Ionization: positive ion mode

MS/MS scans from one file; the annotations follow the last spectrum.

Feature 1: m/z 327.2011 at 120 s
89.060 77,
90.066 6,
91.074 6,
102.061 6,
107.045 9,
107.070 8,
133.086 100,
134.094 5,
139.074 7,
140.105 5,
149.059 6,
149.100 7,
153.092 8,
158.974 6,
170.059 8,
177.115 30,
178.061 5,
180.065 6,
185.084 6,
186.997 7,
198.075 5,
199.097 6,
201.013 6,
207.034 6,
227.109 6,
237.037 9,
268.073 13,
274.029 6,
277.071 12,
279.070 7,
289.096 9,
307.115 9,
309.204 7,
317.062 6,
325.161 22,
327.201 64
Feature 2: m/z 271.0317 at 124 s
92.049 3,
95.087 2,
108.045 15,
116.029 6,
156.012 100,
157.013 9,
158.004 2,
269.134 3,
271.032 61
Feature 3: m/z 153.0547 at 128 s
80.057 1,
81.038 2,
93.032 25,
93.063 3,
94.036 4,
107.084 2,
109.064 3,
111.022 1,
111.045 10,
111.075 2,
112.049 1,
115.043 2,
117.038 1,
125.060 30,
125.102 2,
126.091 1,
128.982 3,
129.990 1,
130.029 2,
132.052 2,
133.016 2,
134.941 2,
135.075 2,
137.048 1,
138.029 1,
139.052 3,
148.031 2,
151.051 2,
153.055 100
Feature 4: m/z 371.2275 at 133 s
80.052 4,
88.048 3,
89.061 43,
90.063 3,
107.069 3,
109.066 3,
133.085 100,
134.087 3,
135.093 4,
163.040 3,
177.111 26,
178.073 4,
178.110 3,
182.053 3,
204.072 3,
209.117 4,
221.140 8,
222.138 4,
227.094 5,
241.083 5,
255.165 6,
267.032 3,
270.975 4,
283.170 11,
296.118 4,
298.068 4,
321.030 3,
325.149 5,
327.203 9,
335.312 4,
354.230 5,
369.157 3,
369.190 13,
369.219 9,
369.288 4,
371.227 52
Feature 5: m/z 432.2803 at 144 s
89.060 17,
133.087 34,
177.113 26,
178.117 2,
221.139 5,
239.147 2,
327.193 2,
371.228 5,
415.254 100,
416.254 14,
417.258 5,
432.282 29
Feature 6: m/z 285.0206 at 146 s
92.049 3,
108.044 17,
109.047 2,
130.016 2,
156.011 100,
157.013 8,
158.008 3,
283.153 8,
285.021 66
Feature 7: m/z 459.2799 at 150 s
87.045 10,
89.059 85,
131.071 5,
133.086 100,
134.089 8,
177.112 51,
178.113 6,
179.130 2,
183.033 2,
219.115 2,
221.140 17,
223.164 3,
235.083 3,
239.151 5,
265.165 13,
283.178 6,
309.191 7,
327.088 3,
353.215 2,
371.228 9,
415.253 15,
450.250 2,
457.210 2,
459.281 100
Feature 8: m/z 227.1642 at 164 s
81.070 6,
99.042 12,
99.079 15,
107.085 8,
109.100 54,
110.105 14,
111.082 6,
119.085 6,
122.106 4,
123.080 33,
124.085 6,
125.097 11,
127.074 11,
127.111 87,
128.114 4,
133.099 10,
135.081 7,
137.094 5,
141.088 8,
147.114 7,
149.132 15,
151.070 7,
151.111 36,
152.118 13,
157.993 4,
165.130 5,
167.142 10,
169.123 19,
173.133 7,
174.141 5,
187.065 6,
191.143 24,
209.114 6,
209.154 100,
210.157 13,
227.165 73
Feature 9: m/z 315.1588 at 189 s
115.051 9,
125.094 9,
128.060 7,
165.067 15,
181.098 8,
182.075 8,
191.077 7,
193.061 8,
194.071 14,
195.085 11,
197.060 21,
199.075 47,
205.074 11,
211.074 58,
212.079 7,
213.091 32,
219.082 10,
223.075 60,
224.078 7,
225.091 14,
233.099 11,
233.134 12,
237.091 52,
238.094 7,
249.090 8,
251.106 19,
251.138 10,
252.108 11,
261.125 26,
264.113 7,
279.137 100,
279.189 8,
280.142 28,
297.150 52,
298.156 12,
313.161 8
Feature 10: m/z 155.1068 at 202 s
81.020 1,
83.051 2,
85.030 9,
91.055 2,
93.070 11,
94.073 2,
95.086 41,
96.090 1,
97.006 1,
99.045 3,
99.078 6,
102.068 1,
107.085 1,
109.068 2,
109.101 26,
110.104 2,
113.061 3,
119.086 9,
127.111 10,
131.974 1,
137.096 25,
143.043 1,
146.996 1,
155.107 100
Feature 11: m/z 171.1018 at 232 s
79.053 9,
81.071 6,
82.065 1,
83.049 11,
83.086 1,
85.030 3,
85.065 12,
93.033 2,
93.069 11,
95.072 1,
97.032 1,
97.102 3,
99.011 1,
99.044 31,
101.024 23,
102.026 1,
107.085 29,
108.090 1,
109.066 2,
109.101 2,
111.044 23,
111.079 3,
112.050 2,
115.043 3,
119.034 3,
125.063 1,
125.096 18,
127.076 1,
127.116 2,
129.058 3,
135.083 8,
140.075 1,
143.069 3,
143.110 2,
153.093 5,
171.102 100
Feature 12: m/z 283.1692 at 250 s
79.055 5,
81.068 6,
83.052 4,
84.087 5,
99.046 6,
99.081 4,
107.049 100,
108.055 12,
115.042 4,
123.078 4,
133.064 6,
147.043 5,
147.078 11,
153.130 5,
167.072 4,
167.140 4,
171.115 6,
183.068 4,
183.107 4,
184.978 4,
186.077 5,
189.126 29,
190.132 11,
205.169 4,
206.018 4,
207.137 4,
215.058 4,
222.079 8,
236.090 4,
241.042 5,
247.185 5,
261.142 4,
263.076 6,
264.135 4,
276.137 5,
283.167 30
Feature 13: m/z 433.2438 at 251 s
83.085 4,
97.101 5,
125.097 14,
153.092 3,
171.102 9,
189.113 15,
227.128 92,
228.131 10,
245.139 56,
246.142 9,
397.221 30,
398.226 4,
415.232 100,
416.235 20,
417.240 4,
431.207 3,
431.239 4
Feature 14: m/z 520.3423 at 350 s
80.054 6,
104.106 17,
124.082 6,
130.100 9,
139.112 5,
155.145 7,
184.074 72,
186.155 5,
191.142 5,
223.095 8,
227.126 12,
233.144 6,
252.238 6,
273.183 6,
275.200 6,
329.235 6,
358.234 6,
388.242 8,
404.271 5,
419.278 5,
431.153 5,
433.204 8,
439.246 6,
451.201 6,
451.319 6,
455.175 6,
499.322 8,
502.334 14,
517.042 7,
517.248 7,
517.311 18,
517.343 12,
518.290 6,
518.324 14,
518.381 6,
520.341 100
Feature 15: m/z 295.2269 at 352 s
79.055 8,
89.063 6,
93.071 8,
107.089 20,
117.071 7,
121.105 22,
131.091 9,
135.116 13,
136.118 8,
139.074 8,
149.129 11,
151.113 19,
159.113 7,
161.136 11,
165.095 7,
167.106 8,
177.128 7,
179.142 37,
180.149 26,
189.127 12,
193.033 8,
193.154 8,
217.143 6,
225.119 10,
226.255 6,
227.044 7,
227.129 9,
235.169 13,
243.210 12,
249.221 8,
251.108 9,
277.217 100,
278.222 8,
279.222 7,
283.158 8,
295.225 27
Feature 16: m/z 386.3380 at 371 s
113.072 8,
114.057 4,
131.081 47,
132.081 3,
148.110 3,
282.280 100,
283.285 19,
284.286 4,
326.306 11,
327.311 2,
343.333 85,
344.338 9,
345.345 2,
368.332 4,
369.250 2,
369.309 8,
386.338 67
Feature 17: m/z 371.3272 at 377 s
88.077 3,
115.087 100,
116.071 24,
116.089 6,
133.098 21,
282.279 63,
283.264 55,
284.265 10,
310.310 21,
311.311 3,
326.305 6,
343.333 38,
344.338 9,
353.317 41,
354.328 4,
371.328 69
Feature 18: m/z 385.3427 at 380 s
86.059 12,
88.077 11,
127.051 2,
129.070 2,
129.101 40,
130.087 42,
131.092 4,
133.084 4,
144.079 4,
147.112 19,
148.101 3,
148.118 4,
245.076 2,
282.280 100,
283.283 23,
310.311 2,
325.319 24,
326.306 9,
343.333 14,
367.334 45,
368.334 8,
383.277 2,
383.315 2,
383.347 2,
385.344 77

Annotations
1 (327.2011): [M+H]+ of C14H30O8: heptaethylene glycol, OCCOCCOCCOCCOCCOCCOCCO. Class: Organooxygen compounds.
Structure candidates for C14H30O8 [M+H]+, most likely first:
  heptaethylene glycol, OCCOCCOCCOCCOCCOCCOCCO: 1.00
  something else: 0.00
Peak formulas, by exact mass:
  327.201 C14H31O8+ (precursor)
  149.059 C9H9O2+
  133.086 C6H13O3+ (piece *CCOCCOCCO)
  107.070 C4H11O3+ (piece *OCCOCCO)
  89.060 C4H9O2+ (piece *CCOCCO)
2 (271.0317): sulfamethizole, C9H10N4O2S2, [M+H]+, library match (level 2). SMILES Cc1nnc(NS(=O)(=O)c2ccc(N)cc2)s1. Belongs to Benzene and substituted derivatives.
Peak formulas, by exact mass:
  271.032 C9H11N4O2S2+ (precursor)
  156.012 C6H6NO2S+ (piece *S(=O)(=O)c1ccc(N)cc1)
  108.045 C6H6NO+
  92.049 C6H6N+ (piece *c1ccc(N)cc1)
3 (153.0547): Likely formula C8H8O3 ([M+H]+, ion C8H9O3+).
Structure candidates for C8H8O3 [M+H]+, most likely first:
  Vanillin, COc1cc(C=O)ccc1O: 0.26
  3-Methylsalicylic acid, Cc1cccc(C(=O)O)c1O: 0.11
  3-acetylbicyclo[3.1.0]hexane-2,4-dione, CC(=O)C1C(=O)C2CC2C1=O: 0.04
  something else: 0.59
Peak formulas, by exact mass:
  153.055 C8H9O3+ (precursor)
  125.060 C7H9O2+ (loss of CO)
  111.045 C6H7O2+ (loss of C2H2O)
  109.064 C7H9O+ (loss of CO2)
4 (371.2275): The ion is C16H35O9+.
Peak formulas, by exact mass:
  371.227 C16H35O9+ (precursor)
  177.111 C8H17O4+
  133.085 C6H13O3+
5 (432.2803): The ion is C18H42NO10+. This ion alone may not settle the call.
Peak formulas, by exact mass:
  432.282 C18H42NO10+ (precursor)
  415.254 C18H39O10+ (loss of NH3)
  371.228 C16H35O9+ (loss of C2H7NO)
  221.139 C10H21O5+
  89.060 C4H9O2+
6 (285.0206): [M+H]+ of C10H9ClN4O2S: Sulfachloropyridazine, Nc1ccc(S(=O)(=O)Nc2ccc(Cl)nn2)cc1. Class: Benzene and substituted derivatives.
Structure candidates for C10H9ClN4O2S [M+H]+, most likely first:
  Sulfachloropyridazine, Nc1ccc(S(=O)(=O)Nc2ccc(Cl)nn2)cc1: 0.90
  Sulfaclozine, Nc1ccc(S(=O)(=O)Nc2cncc(Cl)n2)cc1: 0.04
  something else: 0.06
Peak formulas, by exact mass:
  285.021 C10H10ClN4O2S+ (precursor)
  156.011 C6H6NO2S+ (piece *S(=O)(=O)c1ccc(N)cc1)
  108.044 C6H6NO+
7 (459.2799): [M+H]+, C20H42O11, C(O)COCCOCCOCCOCCOCCOCCOCCOCCOCCO, decaethylene glycol [level 2].
Peak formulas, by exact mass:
  459.281 C20H43O11+ (precursor)
  415.253 C18H39O10+ (loss of C2H4O)
  371.228 C16H35O9+ (piece *OCCOCCOCCOCCOCCOCCOCCOCCO)
  309.191 C14H29O7+ (piece *CCOCCOCCOCCOCCOCCOCCO)
  265.165 C12H25O6+ (piece *CCOCCOCCOCCOCCOCCO)
  177.112 C8H17O4+ (piece *CCOCCOCCOCCO)
  133.086 C6H13O3+ (piece *CCOCCOCCO)
  131.071 C6H11O3+
  89.059 C4H9O2+ (piece *CCOCCO)
  87.045 C4H7O2+
8 (227.1642): Likely formula C13H22O3 ([M+H]+, ion C13H23O3+).
Peak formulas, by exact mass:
  227.165 C13H23O3+ (precursor)
  209.154 C13H21O2+ (loss of H2O)
  191.143 C13H19O+ (loss of 2 H2O)
  167.142 C11H19O+ (loss of C2H4O2)
  151.111 C10H15O+ (loss of C3H8O2)
  149.132 C11H17+ (loss of C2H6O3)
  127.111 C8H15O+
  123.080 C8H11O+
  119.085 C9H11+
  107.085 C8H11+
  81.070 C6H9+
9 (315.1588): Likely formula C19H22O4 ([M+H]+, ion C19H23O4+).
Structure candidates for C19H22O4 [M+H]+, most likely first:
  Oc1ccc2cc1-c1cc(ccc1O)CCC(O)CC(O)CC2: 0.19
  Oc1ccc2cc1-c1cc(ccc1O)CC(O)CCC(O)CC2 (in silico): 0.03
  something else: 0.78
Peak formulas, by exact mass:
  298.156 C19H22O3+•
  279.137 C19H19O2+ (loss of 2 H2O)
  251.106 C17H15O2+ (loss of C2H8O2)
  249.090 C17H13O2+ (loss of C2H10O2)
  237.091 C16H13O2+ (loss of C3H10O2)
  225.091 C15H13O2+ (loss of C4H10O2)
  213.091 C14H13O2+
  211.074 C14H11O2+
  199.075 C13H11O2+
  197.060 C13H9O2+
  194.071 C14H10O+•
10 (155.1068): Likely formula C9H14O2 ([M+H]+, ion C9H15O2+).
Structure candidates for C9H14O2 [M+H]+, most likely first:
  5-pent-1-enyloxolan-2-one, CCCC=CC1CCC(=O)O1: 0.14
  5-(3-methylbut-1-enyl)oxolan-2-one, CC(C)C=CC1CCC(=O)O1: 0.04
  something else: 0.82
Peak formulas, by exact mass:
  155.107 C9H15O2+ (precursor)
  137.096 C9H13O+ (loss of H2O)
  127.111 C8H15O+ (loss of CO)
  119.086 C9H11+ (loss of 2 H2O)
  109.101 C8H13+ (loss of CH2O2)
  99.045 C5H7O2+ (loss of C4H8)
  95.086 C7H11+ (loss of C2H4O2)
  93.070 C7H9+ (loss of C2H6O2)
11 (171.1018): Likely formula C9H14O3 ([M+H]+, ion C9H15O3+).
Peak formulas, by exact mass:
  171.102 C9H15O3+ (precursor)
  143.069 C7H11O3+ (loss of C2H4)
  127.076 C7H11O2+ (loss of C2H4O)
  125.096 C8H13O+ (loss of CH2O2)
  111.079 C7H11O+ (loss of C2H4O2)
  111.044 C6H7O2+ (loss of C3H8O)
  109.101 C8H13+ (loss of CH2O3)
  107.085 C8H11+ (loss of CH2O2 + H2O)
  101.024 C4H5O3+ (loss of C5H10)
  99.044 C5H7O2+ (loss of C4H8O)
  97.102 C7H13+ (loss of C2H2O3)
  93.033 C6H5O+ (loss of C3H10O2)
  85.065 C5H9O+ (loss of C4H6O2)
  83.086 C6H11+ (loss of C3H4O3)
  83.049 C5H7O+ (loss of C4H8O2)
12 (283.1692): The ion is C19H23O2+.
Peak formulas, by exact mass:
  283.167 C19H23O2+ (precursor)
  147.043 C9H7O2+
  133.064 C9H9O+
  107.049 C7H7O+
  79.055 C6H7+
13 (433.2438): Tentative composition C21H37O9+.
Peak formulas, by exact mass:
  415.232 C21H35O8+ (loss of H2O)
  397.221 C21H33O7+ (loss of 2 H2O)
  245.139 C12H21O5+
  227.128 C12H19O4+
  171.102 C9H15O3+
  97.101 C7H13+
  83.085 C6H11+
14 (520.3423): lysophosphatidylcholine; LPC 18:2; C26H50NO7P; [M+H]+.
Peak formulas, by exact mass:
  520.341 C26H51NO7P+ (precursor)
  451.319 C23H48O6P+ (loss of C3H3NO)
  358.234 C15H37NO6P+
  275.200 C18H27O2+
  227.126 C12H19O4+
  223.095 C12H15O4+
  191.142 C13H19O+
  184.074 C5H15NO4P+
  139.112 C9H15O+
  104.106 C5H14NO+
15 (295.2269): The ion is C18H31O3+.
Peak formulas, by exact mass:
  277.217 C18H29O2+ (loss of H2O)
  249.221 C17H29O+ (loss of CH2O2)
  235.169 C15H23O2+ (loss of C3H8O)
  179.142 C12H19O+
  167.106 C10H15O2+
  139.074 C8H11O2+
  135.116 C10H15+
  79.055 C6H7+
16 (386.3380): Likely formula C21H43N3O3 ([M+H]+, ion C21H44N3O3+).
Structure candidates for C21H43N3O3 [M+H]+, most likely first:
  CCCCCCCCCCCCCCCC(=O)NCCN(CCO)C(N)=O (in silico): 0.21
  something else: 0.79
Peak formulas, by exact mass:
  386.338 C21H44N3O3+ (precursor)
  369.309 C21H41N2O3+ (loss of NH3)
  343.333 C20H43N2O2+ (loss of HNCO)
  326.306 C20H40NO2+ (loss of CH4N2O)
  282.280 C18H36NO+
  131.081 C5H11N2O2+
17 (371.3272): The ion is C21H43N2O3+.
Peak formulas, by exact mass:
  371.328 C21H43N2O3+ (precursor)
  353.317 C21H41N2O2+ (loss of H2O)
  343.333 C20H43N2O2+ (loss of CO)
  326.305 C20H40NO2+ (loss of CH3NO)
  310.310 C20H40NO+ (loss of CH3NO2)
  282.279 C18H36NO+ (loss of C3H7NO2)
  133.098 C5H13N2O2+
  116.071 C5H10NO2+
  115.087 C5H11N2O+
18 (385.3427): Likely formula C22H44N2O3 ([M+H]+, ion C22H45N2O3+).
Structure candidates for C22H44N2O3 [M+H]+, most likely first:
  CCCCCCCCCCCCCCCC(=O)NCCN(CCO)C(C)=O (in silico): 0.16
  something else: 0.84
Peak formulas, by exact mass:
  385.344 C22H45N2O3+ (precursor)
  326.306 C20H40NO2+ (loss of C2H5NO)
  325.319 C20H41N2O+ (loss of C2H4O2)
  282.280 C18H36NO+
  147.112 C6H15N2O2+
  129.101 C6H13N2O+
  86.059 C4H8NO+
